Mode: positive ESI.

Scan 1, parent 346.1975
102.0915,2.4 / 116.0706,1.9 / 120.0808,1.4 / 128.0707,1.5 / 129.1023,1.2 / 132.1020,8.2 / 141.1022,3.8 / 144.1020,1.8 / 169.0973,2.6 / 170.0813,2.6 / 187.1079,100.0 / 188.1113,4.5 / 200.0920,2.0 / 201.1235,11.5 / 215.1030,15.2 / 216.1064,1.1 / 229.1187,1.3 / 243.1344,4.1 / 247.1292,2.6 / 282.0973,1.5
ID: C15H28N3O6+; most likely C15H27N3O6 as [M+H]+. No structure assigned. Likely class: Polypeptides. Confidence 0.99. Elutes at 2.2 min.
Fragment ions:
- 243.1344 C11H19N2O4+ (C4H9NO2 lost)
- 215.1030 C9H15N2O4+ (C6H13NO2 lost)
- 187.1079 C8H15N2O3+ (C7H13NO3 lost)
- 132.1020 C6H14NO2+
Chance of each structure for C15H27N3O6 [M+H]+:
- 0.04 Asp-Val-Ile, CCC(C)C(NC(=O)C(NC(=O)C(N)CC(=O)O)C(C)C)C(=O)O
- 0.04 Asp-Val-Leu, CC(C)CC(NC(=O)C(NC(=O)C(N)CC(=O)O)C(C)C)C(=O)O
- 0.04 Val-Asp-Ile, CCC(C)C(NC(=O)C(CC(=O)O)NC(=O)C(N)C(C)C)C(=O)O
- 0.88 not listed

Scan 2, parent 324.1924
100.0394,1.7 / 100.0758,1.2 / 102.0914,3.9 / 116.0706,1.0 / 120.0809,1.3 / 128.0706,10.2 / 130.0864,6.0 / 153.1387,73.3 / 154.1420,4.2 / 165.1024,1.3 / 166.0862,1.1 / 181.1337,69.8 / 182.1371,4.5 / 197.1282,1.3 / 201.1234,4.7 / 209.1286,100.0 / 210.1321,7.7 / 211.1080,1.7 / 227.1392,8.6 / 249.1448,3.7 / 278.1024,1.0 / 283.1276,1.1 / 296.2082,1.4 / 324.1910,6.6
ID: C16H26N3O4+; most likely C16H25N3O4 as [M+H]+. No structure assigned. Likely class: Carboxylic acids and derivatives. Confidence 0.98. Elutes at 2.0 min.
Fragment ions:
- 324.1910 C16H26N3O4+ precursor
- 227.1392 C11H19N2O3+ (C5H7NO lost)
- 209.1286 C11H17N2O2+ (C5H9NO2 lost)
- 181.1337 C10H17N2O+ (C6H9NO3 lost)
- 153.1387 C9H17N2+ (C7H9NO4 lost)
- 130.0864 C6H12NO2+ (C10H14N2O2 lost)
- 128.0706 C6H10NO2+ (C10H16N2O2 lost)

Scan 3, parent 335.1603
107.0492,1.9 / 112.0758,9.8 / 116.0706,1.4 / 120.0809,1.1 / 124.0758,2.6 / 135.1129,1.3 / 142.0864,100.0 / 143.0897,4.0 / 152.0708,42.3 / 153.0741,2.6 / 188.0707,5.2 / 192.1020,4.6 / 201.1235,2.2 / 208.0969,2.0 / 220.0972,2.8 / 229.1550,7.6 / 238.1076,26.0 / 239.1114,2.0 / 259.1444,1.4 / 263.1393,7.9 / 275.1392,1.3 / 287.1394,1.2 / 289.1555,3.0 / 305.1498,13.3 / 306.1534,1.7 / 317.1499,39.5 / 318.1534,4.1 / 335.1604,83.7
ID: C17H23N2O5+; most likely C17H22N2O5 as [M+H]+. No structure assigned. Likely class: Carboxylic acids and derivatives. Confidence 0.99. Elutes at 2.1 min.
Fragment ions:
- 335.1604 C17H23N2O5+ precursor
- 317.1499 C17H21N2O4+ (H2O lost)
- 305.1498 C16H21N2O4+ (CH2O lost)
- 263.1393 C14H19N2O3+ (C3H4O2 lost)
- 238.1076 C12H16NO4+ (C5H7NO lost)
- 192.1020 C11H14NO2+ (C6H9NO3 lost)
- 188.0707 C11H10NO2+ (C6H13NO3 lost)
- 152.0708 C8H10NO2+ (C9H13NO3 lost)
- 142.0864 C7H12NO2+ (C10H11NO3 lost)
- 112.0758 C6H10NO+

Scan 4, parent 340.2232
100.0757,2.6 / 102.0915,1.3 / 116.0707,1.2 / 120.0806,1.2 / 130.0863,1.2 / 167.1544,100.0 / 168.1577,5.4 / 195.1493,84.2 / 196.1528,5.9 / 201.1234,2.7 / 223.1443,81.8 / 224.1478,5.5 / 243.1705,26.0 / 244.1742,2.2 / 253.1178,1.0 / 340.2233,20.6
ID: Ion formula probably C17H30N3O4+. Confidence 0.78. Elutes at 2.2 min.
Fragment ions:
- 340.2233 C17H30N3O4+ precursor
- 243.1705 C12H23N2O3+ (C5H7NO lost)
- 223.1443 C12H19N2O2+ (C5H11NO2 lost)
- 195.1493 C11H19N2O+ (C6H11NO3 lost)
- 167.1544 C10H19N2+ (C7H11NO4 lost)

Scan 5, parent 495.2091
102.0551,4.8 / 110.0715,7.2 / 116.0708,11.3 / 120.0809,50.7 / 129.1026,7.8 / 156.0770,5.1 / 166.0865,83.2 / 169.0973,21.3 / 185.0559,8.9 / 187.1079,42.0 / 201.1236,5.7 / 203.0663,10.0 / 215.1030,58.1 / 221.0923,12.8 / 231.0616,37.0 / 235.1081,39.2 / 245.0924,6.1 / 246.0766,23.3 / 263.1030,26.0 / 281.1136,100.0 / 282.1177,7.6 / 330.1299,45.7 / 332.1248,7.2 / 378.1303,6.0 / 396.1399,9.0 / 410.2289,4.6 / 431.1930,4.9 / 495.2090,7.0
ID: C22H31N4O9+; most likely C22H30N4O9 as [M+H]+. No structure assigned. Likely class: Polypeptides. Confidence 1.00. Elutes at 2.1 min.
Fragment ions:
- 495.2090 C22H31N4O9+ precursor
- 431.1930 C21H27N4O6+ (CH2O2 + H2O lost)
- 396.1399 C17H22N3O8+ (C5H9NO lost)
- 378.1303 C17H20N3O7+ (C5H11NO2 lost)
- 332.1248 C16H18N3O5+ (C6H13NO4 lost)
- 330.1299 C13H20N3O7+ (C9H11NO2 lost)
- 281.1136 C13H17N2O5+
- 263.1030 C13H15N2O4+
- 246.0766 C13H12NO4+
- 245.0924 C13H13N2O3+
- 235.1081 C12H15N2O3+
- 231.0616 C8H11N2O6+
- 221.0923 C11H13N2O3+
- 215.1030 C9H15N2O4+
- 203.0663 C7H11N2O5+
- 187.1079 C8H15N2O3+
- 185.0559 C7H9N2O4+
- 169.0973 C8H13N2O2+
- 166.0865 C9H12NO2+
- 156.0770 C6H10N3O2+
- 129.1026 C6H13N2O+
- 120.0809 C8H10N+
- 116.0708 C5H10NO2+
- 110.0715 C5H8N3+
- 102.0551 C4H8NO2+
Chance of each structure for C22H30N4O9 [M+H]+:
- 0.16 CC(C)C(N)C(=O)NC(CC(=O)O)C(=O)NC(CC(=O)O)C(=O)NC(Cc1ccccc1)C(=O)O (in silico)
- 0.84 not listed

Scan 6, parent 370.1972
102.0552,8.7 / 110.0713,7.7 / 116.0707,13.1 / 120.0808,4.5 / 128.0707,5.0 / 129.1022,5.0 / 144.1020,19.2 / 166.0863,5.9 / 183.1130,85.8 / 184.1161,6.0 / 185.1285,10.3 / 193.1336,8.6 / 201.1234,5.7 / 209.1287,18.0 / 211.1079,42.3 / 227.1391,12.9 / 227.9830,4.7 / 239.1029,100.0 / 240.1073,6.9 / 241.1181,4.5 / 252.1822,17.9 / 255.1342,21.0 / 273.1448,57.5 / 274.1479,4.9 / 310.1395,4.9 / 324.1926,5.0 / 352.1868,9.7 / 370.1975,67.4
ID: C17H28N3O6+; most likely C17H27N3O6 as [M+H]+. No structure assigned. Confidence 0.91. Elutes at 1.8 min.
Fragment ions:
- 370.1975 C17H28N3O6+ precursor
- 352.1868 C17H26N3O5+ (H2O lost)
- 324.1926 C16H26N3O4+ (CH2O2 lost)
- 310.1395 C14H20N3O5+ (C3H8O lost)
- 273.1448 C12H21N2O5+ (C5H7NO lost)
- 255.1342 C12H19N2O4+ (C5H9NO2 lost)
- 241.1181 C11H17N2O4+ (C6H11NO2 lost)
- 239.1029 C11H15N2O4+ (C6H13NO2 lost)
- 227.1391 C11H19N2O3+ (C6H9NO3 lost)
- 211.1079 C10H15N2O3+ (C7H13NO3 lost)
- 209.1287 C11H17N2O2+ (C6H11NO4 lost)
- 193.1336 C11H17N2O+ (C6H11NO5 lost)
- 185.1285 C9H17N2O2+ (C8H11NO4 lost)
- 183.1130 C9H15N2O2+ (C8H13NO4 lost)
- 166.0863 C9H12NO2+
- 144.1020 C7H14NO2+
- 129.1022 C6H13N2O+
- 128.0707 C6H10NO2+
- 120.0808 C8H10N+
- 116.0707 C5H10NO2+
- 110.0713 C5H8N3+
- 102.0552 C4H8NO2+

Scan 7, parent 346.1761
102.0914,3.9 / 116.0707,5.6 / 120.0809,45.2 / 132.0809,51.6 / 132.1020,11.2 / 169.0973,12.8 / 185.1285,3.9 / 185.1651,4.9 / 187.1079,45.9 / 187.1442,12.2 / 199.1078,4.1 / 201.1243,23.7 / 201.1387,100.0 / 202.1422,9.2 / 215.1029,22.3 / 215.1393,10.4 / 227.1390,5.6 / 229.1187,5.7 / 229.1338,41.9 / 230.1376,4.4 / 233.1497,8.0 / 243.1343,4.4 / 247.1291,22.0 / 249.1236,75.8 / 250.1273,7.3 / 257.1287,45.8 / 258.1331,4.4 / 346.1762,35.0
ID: Ion formula probably C18H24N3O4+. This ion alone may not settle the call. Confidence 0.70. Elutes at 2.1 min.
Fragment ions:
- 346.1762 C18H24N3O4+ precursor
- 257.1287 C15H17N2O2+ (C3H7NO2 lost)
- 249.1236 C13H17N2O3+ (C5H7NO lost)
- 243.1343 C11H19N2O4+ (C7H5N lost)
- 229.1338 C14H17N2O+ (C4H7NO3 lost)
- 229.1187 C10H17N2O4+ (C8H7N lost)
- 227.1390 C11H19N2O3+ (C7H5NO lost)
- 215.1393 C10H19N2O3+ (C8H5NO lost)
- 215.1029 C9H15N2O4+ (C9H9N lost)
- 201.1387 C13H17N2+ (C5H7NO4 lost)
- 199.1078 C9H15N2O3+ (C9H9NO lost)
- 187.1442 C9H19N2O2+ (C9H5NO2 lost)
- 187.1079 C8H15N2O3+ (C10H9NO lost)
- 169.0973 C8H13N2O2+ (C10H11NO2 lost)
- 132.1020 C6H14NO2+
- 132.0809 C9H10N+
- 120.0809 C8H10N+
- 116.0707 C5H10NO2+

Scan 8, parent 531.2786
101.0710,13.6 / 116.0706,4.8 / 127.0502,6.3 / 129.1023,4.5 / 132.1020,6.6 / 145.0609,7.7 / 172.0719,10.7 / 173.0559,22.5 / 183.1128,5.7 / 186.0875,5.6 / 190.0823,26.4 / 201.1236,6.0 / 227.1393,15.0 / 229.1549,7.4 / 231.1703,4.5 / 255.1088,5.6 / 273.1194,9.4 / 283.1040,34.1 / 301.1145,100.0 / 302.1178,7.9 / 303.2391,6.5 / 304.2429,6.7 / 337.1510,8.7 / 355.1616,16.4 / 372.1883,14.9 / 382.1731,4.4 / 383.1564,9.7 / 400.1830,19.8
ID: C22H39N6O9+; most likely C22H38N6O9 as [M+H]+. No structure assigned. Confidence 0.92. Elutes at 2.0 min.
Fragment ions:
- 400.1830 C16H26N5O7+ (C6H13NO2 lost)
- 383.1564 C16H23N4O7+ (C6H16N2O2 lost)
- 382.1731 C16H24N5O6+ (C6H15NO3 lost)
- 372.1883 C15H26N5O6+ (C7H13NO3 lost)
- 355.1616 C15H23N4O6+ (C7H16N2O3 lost)
- 303.2391 C14H31N4O3+
- 301.1145 C11H17N4O6+
- 283.1040 C11H15N4O5+
- 255.1088 C10H15N4O4+
- 231.1703 C11H23N2O3+
- 229.1549 C11H21N2O3+
- 227.1393 C11H19N2O3+
- 190.0823 C6H12N3O4+
- 186.0875 C7H12N3O3+
- 183.1128 C9H15N2O2+
- 173.0559 C6H9N2O4+
- 172.0719 C6H10N3O3+
- 145.0609 C5H9N2O3+
- 132.1020 C6H14NO2+
- 129.1023 C6H13N2O+
- 127.0502 C5H7N2O2+
- 116.0706 C5H10NO2+
- 101.0710 C4H9N2O+

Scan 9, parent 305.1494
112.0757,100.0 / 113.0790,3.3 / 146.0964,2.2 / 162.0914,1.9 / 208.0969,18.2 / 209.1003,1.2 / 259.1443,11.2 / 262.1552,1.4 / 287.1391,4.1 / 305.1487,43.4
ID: C16H21N2O4+; most likely C16H20N2O4 as [M+H]+. No structure assigned. Likely class: Carboxylic acids and derivatives. Confidence 0.97. Elutes at 2.1 min.
Fragment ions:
- 305.1487 C16H21N2O4+ precursor
- 287.1391 C16H19N2O3+ (H2O lost)
- 259.1443 C15H19N2O2+ (CH2O2 lost)
- 208.0969 C11H14NO3+ (C5H7NO lost)
- 112.0757 C6H10NO+ (C10H11NO3 lost)
Chance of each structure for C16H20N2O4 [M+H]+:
- 0.23 CC(=O)N1CCCC1C(=O)NC(Cc1ccccc1)C(=O)O
- 0.04 CC(=O)NC(Cc1ccccc1)C(=O)N1CCCC1C(=O)O
- 0.73 not listed

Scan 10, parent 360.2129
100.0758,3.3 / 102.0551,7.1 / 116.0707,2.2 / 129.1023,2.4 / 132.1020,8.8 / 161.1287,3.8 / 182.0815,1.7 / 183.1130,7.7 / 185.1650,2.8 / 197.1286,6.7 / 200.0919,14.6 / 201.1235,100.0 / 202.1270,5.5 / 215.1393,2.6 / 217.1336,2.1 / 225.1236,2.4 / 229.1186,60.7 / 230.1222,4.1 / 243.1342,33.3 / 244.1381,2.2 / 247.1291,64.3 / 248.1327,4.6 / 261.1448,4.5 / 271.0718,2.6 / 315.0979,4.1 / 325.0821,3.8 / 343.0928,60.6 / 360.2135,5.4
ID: C16H30N3O6+; most likely C16H29N3O6 as [M+H]+. No structure assigned. Confidence 0.97. Elutes at 2.2 min.
Fragment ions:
- 360.2135 C16H30N3O6+ precursor
- 261.1448 C11H21N2O5+ (C5H9NO lost)
- 247.1291 C10H19N2O5+ (C6H11NO lost)
- 243.1342 C11H19N2O4+ (C5H11NO2 lost)
- 229.1186 C10H17N2O4+ (C6H13NO2 lost)
- 200.0919 C9H14NO4+ (C7H16N2O2 lost)
- 197.1286 C10H17N2O2+ (C6H13NO4 lost)
- 183.1130 C9H15N2O2+ (C7H15NO4 lost)
- 132.1020 C6H14NO2+
- 102.0551 C4H8NO2+

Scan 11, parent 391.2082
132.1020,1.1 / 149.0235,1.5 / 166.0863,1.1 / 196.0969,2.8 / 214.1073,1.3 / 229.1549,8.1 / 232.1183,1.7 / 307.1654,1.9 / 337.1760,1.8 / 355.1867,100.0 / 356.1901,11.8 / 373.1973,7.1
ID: C17H31N2O8+; most likely C17H30N2O8 as [M+H]+. No structure assigned. Likely class: Carboxylic acids and derivatives. Confidence 0.98. Elutes at 1.8 min.
Fragment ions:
- 373.1973 C17H29N2O7+ (H2O lost)
- 355.1867 C17H27N2O6+ (2 H2O lost)
- 229.1549 C11H21N2O3+ (C6H10O5 lost)
Chance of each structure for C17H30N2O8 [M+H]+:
- 0.11 CC(C)CC(NC(=O)C1CCCN1CC(=O)C(O)C(O)C(O)CO)C(=O)O (in silico)
- 0.03 CCC(C)C(NC(=O)C1CCCN1CC(=O)C(O)C(O)C(O)CO)C(=O)O (in silico)
- 0.86 not listed

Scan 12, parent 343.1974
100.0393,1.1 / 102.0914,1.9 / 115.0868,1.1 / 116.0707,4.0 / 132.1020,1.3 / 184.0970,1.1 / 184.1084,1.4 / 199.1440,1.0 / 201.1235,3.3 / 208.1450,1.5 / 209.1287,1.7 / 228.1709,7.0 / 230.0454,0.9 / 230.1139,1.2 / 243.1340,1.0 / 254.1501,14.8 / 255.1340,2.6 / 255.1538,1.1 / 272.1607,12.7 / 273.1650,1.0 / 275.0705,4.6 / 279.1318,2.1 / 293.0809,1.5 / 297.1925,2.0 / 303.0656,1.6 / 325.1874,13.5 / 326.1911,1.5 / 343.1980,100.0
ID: Ion formula probably C15H27N4O5+. Confidence 0.81. Elutes at 2.1 min.
Fragment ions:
- 343.1980 C15H27N4O5+ precursor
- 325.1874 C15H25N4O4+ (H2O lost)
- 297.1925 C14H25N4O3+ (CH2O2 lost)
- 272.1607 C12H22N3O4+ (C3H5NO lost)
- 255.1340 C12H19N2O4+ (C3H8N2O lost)
- 254.1501 C12H20N3O3+ (C3H7NO2 lost)
- 243.1340 C11H19N2O4+ (C4H8N2O lost)
- 230.1139 C9H16N3O4+ (C6H11NO lost)
- 228.1709 C11H22N3O2+ (C4H5NO3 lost)
- 209.1287 C11H17N2O2+ (C4H10N2O3 lost)
- 208.1450 C11H18N3O+ (C4H9NO4 lost)
- 199.1440 C10H19N2O2+ (C5H8N2O3 lost)
- 184.1084 C8H14N3O2+ (C7H13NO3 lost)
- 184.0970 C9H14NO3+ (C6H13N3O2 lost)
- 132.1020 C6H14NO2+
- 116.0707 C5H10NO2+
- 115.0868 C5H11N2O+
- 102.0914 C5H12NO+
- 100.0393 C4H6NO2+

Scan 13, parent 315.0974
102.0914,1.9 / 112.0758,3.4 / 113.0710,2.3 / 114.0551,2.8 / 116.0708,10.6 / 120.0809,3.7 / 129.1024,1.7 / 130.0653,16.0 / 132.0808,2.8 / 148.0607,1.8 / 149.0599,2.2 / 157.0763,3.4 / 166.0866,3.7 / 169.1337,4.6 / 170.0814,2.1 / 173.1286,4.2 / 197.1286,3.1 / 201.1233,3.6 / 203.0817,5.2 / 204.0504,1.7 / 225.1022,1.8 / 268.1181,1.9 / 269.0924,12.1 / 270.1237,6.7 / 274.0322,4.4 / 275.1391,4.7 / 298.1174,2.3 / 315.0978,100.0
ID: C16H15N2O5+ fits the precursor and fragments; [M+H]+ of C16H14N2O5. Structure not assigned. Elutes at 1.9 min.
Fragment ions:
- 315.0978 C16H15N2O5+ precursor
- 269.0924 C15H13N2O3+ (CH2O2 lost)
- 225.1022 C14H13N2O+ (C2H2O4 lost)
- 203.0817 C11H11N2O2+ (C5H4O3 lost)
- 157.0763 C10H9N2+ (C6H6O5 lost)
- 149.0599 C9H9O2+ (C7H6N2O3 lost)
- 132.0808 C9H10N+ (C7H5NO5 lost)
- 130.0653 C9H8N+ (C7H7NO5 lost)
- 120.0809 C8H10N+ (C8H5NO5 lost)
- 114.0551 C5H8NO2+
- 113.0710 C5H9N2O+
- 112.0758 C6H10NO+

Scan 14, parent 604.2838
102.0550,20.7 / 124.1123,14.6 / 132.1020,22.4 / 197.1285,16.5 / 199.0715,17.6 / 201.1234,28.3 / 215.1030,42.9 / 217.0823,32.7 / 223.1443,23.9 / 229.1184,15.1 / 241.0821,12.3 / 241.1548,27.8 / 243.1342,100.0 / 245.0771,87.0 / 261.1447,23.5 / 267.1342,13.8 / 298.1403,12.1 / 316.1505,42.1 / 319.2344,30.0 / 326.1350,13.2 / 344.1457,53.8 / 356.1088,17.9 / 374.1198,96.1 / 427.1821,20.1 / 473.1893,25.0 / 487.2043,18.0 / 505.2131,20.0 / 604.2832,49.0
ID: C25H42N5O12+; most likely C25H41N5O12 as [M+H]+. No structure assigned. Likely class: Carboxylic acids and derivatives. Confidence 0.98. Elutes at 2.0 min.
Fragment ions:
- 604.2832 C25H42N5O12+ precursor
- 505.2131 C20H33N4O11+ (C5H9NO lost)
- 487.2043 C20H31N4O10+ (C5H11NO2 lost)
- 473.1893 C19H29N4O10+ (C6H13NO2 lost)
- 374.1198 C14H20N3O9+
- 356.1088 C14H18N3O8+
- 344.1457 C14H22N3O7+
- 326.1350 C14H20N3O6+
- 319.2344 C14H31N4O4+
- 316.1505 C13H22N3O6+
- 298.1403 C13H20N3O5+
- 267.1342 C13H19N2O4+
- 261.1447 C11H21N2O5+
- 245.0771 C9H13N2O6+
- 243.1342 C11H19N2O4+
- 241.1548 C12H21N2O3+
- 241.0821 C10H13N2O5+
- 229.1184 C10H17N2O4+
- 223.1443 C12H19N2O2+
- 217.0823 C8H13N2O5+
- 215.1030 C9H15N2O4+
- 199.0715 C8H11N2O4+
- 197.1285 C10H17N2O2+
- 132.1020 C6H14NO2+
- 124.1123 C8H14N+
- 102.0550 C4H8NO2+

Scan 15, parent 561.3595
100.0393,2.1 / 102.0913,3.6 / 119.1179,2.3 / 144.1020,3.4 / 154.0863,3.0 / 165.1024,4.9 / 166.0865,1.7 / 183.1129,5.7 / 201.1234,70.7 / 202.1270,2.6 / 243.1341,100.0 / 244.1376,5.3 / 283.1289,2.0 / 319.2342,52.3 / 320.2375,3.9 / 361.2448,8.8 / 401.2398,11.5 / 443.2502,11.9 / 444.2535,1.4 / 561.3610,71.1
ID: C25H48N6O8, seen as [M+H]+. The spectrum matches deferoxamine, C(=O)(CCC(=O)NCCCCCN(O)C(=O)CCC(=O)NCCCCCN(O)C(C)=O)N(O)CCCCCN (MSI level 2). (Organic acids and derivatives > Carboxylic acids and derivatives). Elutes at 2.3 min.
Fragment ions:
- 561.3610 C25H49N6O8+ precursor
- 443.2502 C20H35N4O7+ (C5H14N2O lost)
- 401.2398 C18H33N4O6+ (C7H16N2O2 lost)
- 361.2448 C16H33N4O5+
- 319.2342 C14H31N4O4+
- 283.1289 C13H19N2O5+
- 243.1341 C11H19N2O4+
- 183.1129 C9H15N2O2+
- 166.0865 C9H12NO2+
- 165.1024 C9H13N2O+
- 154.0863 C8H12NO2+
- 144.1020 C7H14NO2+
- 119.1179 C5H15N2O+
- 102.0913 C5H12NO+
- 100.0393 C4H6NO2+

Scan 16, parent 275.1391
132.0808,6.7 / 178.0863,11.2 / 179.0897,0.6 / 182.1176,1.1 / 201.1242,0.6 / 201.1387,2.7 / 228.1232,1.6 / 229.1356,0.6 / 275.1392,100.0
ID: C15H19N2O3+; most likely C15H18N2O3 as [M+H]+. No structure assigned. Confidence 0.89. Elutes at 2.1 min.
Fragment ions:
- 275.1392 C15H19N2O3+ precursor
- 201.1387 C13H17N2+ (C2H2O3 lost)
- 182.1176 C10H16NO2+ (C5H3NO lost)
- 178.0863 C10H12NO2+ (C5H7NO lost)
- 132.0808 C9H10N+ (C6H9NO3 lost)
Chance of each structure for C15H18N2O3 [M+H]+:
- 0.16 O=C(O)C1Cc2ccccc2CN1C(=O)C1CCCN1
- 0.05 O=C(O)C1c2ccccc2CCN1C(=O)C1CCCN1
- 0.03 O=C(O)C1CCCN1C(=O)C1Cc2ccccc2CN1
- 0.76 not listed

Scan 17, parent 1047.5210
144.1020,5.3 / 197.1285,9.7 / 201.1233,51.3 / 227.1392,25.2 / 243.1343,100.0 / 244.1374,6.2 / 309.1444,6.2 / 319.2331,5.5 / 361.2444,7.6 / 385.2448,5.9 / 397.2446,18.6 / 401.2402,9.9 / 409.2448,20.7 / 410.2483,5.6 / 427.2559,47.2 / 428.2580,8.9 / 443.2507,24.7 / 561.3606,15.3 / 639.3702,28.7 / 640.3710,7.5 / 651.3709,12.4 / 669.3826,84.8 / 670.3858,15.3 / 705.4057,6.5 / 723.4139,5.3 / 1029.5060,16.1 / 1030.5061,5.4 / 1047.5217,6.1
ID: No annotation. Elutes at 2.2 min.

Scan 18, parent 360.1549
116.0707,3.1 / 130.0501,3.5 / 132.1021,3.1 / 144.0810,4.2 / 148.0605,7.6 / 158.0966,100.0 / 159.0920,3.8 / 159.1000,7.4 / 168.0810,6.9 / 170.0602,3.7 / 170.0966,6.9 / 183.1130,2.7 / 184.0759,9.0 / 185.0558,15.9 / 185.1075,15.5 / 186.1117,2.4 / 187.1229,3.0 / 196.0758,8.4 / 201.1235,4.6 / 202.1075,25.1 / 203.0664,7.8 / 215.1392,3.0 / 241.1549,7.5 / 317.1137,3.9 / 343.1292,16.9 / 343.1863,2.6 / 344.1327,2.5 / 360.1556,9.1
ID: C18H22N3O5+; most likely C18H21N3O5 as [M+H]+. No structure assigned. Confidence 0.98. Elutes at 1.8 min.
Fragment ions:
- 360.1556 C18H22N3O5+ precursor
- 343.1292 C18H19N2O5+ (NH3 lost)
- 203.0664 C7H11N2O5+ (C11H11N lost)
- 202.1075 C9H16NO4+ (C9H6N2O lost)
- 196.0758 C13H10NO+ (C5H12N2O4 lost)
- 185.1075 C12H13N2+ (C6H9NO5 lost)
- 185.0558 C7H9N2O4+ (C11H13NO lost)
- 184.0759 C12H10NO+ (C6H12N2O4 lost)
- 170.0966 C12H12N+ (C6H10N2O5 lost)
- 168.0810 C12H10N+ (C6H12N2O5 lost)
- 158.0966 C11H12N+
- 148.0605 C5H10NO4+
- 144.0810 C10H10N+
Chance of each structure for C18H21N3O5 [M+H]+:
- 0.14 CC1NC(C(=O)NC(CCC(=O)O)C(=O)O)Cc2c1[nH]c1ccccc21 (in silico)
- 0.86 not listed

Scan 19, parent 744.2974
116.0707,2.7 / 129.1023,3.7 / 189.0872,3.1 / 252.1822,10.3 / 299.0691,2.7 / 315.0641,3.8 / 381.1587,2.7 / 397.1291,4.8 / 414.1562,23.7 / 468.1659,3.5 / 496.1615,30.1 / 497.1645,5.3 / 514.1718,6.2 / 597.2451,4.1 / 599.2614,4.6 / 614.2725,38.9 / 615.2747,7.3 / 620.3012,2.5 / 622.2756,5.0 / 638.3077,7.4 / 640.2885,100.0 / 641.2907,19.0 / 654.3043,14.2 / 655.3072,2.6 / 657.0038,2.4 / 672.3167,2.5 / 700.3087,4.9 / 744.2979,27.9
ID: Not annotated. Elutes at 1.9 min.

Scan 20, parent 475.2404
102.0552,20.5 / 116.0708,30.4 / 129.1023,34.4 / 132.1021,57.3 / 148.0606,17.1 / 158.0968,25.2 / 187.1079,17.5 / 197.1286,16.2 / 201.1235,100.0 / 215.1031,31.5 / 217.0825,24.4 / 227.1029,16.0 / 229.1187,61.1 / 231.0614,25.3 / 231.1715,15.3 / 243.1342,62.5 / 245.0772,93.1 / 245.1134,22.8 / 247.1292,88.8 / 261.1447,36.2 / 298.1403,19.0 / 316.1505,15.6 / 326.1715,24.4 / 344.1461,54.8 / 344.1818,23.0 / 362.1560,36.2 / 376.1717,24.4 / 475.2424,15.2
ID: C20H35N4O9+; most likely C20H34N4O9 as [M+H]+. No structure assigned. Likely class: Polypeptides. Confidence 0.97. Elutes at 2.1 min.
Fragment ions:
- 475.2424 C20H35N4O9+ precursor
- 376.1717 C15H26N3O8+ (C5H9NO lost)
- 362.1560 C14H24N3O8+ (C6H11NO lost)
- 344.1818 C15H26N3O6+ (C5H9NO3 lost)
- 344.1461 C14H22N3O7+ (C6H13NO2 lost)
- 326.1715 C15H24N3O5+ (C5H11NO4 lost)
- 316.1505 C13H22N3O6+ (C7H13NO3 lost)
- 298.1403 C13H20N3O5+ (C7H15NO4 lost)
- 261.1447 C11H21N2O5+
- 247.1292 C10H19N2O5+
- 245.1134 C10H17N2O5+
- 245.0772 C9H13N2O6+
- 243.1342 C11H19N2O4+
- 231.1715 C11H23N2O3+
- 231.0614 C8H11N2O6+
- 229.1187 C10H17N2O4+
- 227.1029 C10H15N2O4+
- 217.0825 C8H13N2O5+
- 215.1031 C9H15N2O4+
- 197.1286 C10H17N2O2+
- 187.1079 C8H15N2O3+
- 158.0968 C11H12N+
- 148.0606 C5H10NO4+
- 132.1021 C6H14NO2+
- 129.1023 C6H13N2O+
- 116.0708 C5H10NO2+
- 102.0552 C4H8NO2+

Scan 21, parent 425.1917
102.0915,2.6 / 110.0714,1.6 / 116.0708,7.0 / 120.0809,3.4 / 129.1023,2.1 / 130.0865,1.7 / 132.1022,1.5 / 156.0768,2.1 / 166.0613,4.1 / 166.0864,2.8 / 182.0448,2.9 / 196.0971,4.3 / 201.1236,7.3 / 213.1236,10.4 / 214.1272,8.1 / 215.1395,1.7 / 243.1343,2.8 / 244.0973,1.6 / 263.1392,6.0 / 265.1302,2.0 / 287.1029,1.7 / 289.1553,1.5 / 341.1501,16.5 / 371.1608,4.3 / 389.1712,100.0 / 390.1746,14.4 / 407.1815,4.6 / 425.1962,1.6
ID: C20H29N2O8+; most likely C20H28N2O8 as [M+H]+. No structure assigned. Likely class: Carboxylic acids and derivatives. Confidence 0.91. Elutes at 2.2 min.
Fragment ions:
- 425.1962 C20H29N2O8+ precursor
- 407.1815 C20H27N2O7+ (H2O lost)
- 389.1712 C20H25N2O6+ (2 H2O lost)
- 371.1608 C20H23N2O5+ (3 H2O lost)
- 341.1501 C19H21N2O4+ (CH8O4 lost)
- 263.1392 C14H19N2O3+ (C6H10O5 lost)
- 213.1236 C10H17N2O3+
- 196.0971 C10H14NO3+
- 116.0708 C5H10NO2+
Chance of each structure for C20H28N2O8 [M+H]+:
- 0.07 O=C(O)C(Cc1ccccc1)NC(=O)C1CCCN1CC(=O)C(O)C(O)C(O)CO (in silico)
- 0.06 O=C(O)C(Cc1ccccc1)NC(=O)C1CCCN1CC1(O)OC(CO)C(O)C1O (in silico)
- 0.87 not listed

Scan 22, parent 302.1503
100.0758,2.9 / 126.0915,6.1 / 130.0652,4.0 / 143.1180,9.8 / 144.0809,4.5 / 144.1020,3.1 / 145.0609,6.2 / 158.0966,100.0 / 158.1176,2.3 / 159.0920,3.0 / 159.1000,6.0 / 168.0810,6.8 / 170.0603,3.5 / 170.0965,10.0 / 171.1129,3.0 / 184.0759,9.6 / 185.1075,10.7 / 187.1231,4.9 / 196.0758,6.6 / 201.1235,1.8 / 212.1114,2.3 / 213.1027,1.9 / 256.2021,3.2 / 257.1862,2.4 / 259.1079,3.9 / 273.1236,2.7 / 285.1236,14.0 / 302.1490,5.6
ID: C16H20N3O3+; most likely C16H19N3O3 as [M+H]+. No structure assigned. Confidence 0.98. Elutes at 1.9 min.
Fragment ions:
- 302.1490 C16H20N3O3+ precursor
- 285.1236 C16H17N2O3+ (NH3 lost)
- 196.0758 C13H10NO+ (C3H10N2O2 lost)
- 187.1231 C12H15N2+ (C4H5NO3 lost)
- 185.1075 C12H13N2+ (C4H7NO3 lost)
- 184.0759 C12H10NO+ (C4H10N2O2 lost)
- 170.0965 C12H12N+ (C4H8N2O3 lost)
- 168.0810 C12H10N+ (C4H10N2O3 lost)
- 158.0966 C11H12N+ (C5H8N2O3 lost)
- 145.0609 C5H9N2O3+ (C11H11N lost)
- 144.0809 C10H10N+ (C6H10N2O3 lost)
- 143.1180 C7H15N2O+ (C9H5NO2 lost)
- 130.0652 C9H8N+ (C7H12N2O3 lost)
- 126.0915 C7H12NO+ (C9H8N2O2 lost)
Chance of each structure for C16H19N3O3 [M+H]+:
- 0.16 CC(NC(=O)C1Cc2c([nH]c3ccccc23)C(C)N1)C(=O)O (in silico)
- 0.84 not listed

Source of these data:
Source: Streptomyces sp. BK340
Acquired on: Q Exactive
Sample: medium: R2A; extract: methanol-water (1:1); method: C18 reverse phase, positive mode, Q Exactive; material: culture supernatant; strain: Streptomyces sp. BK340
Study: Populus trees 153 microbial isolates
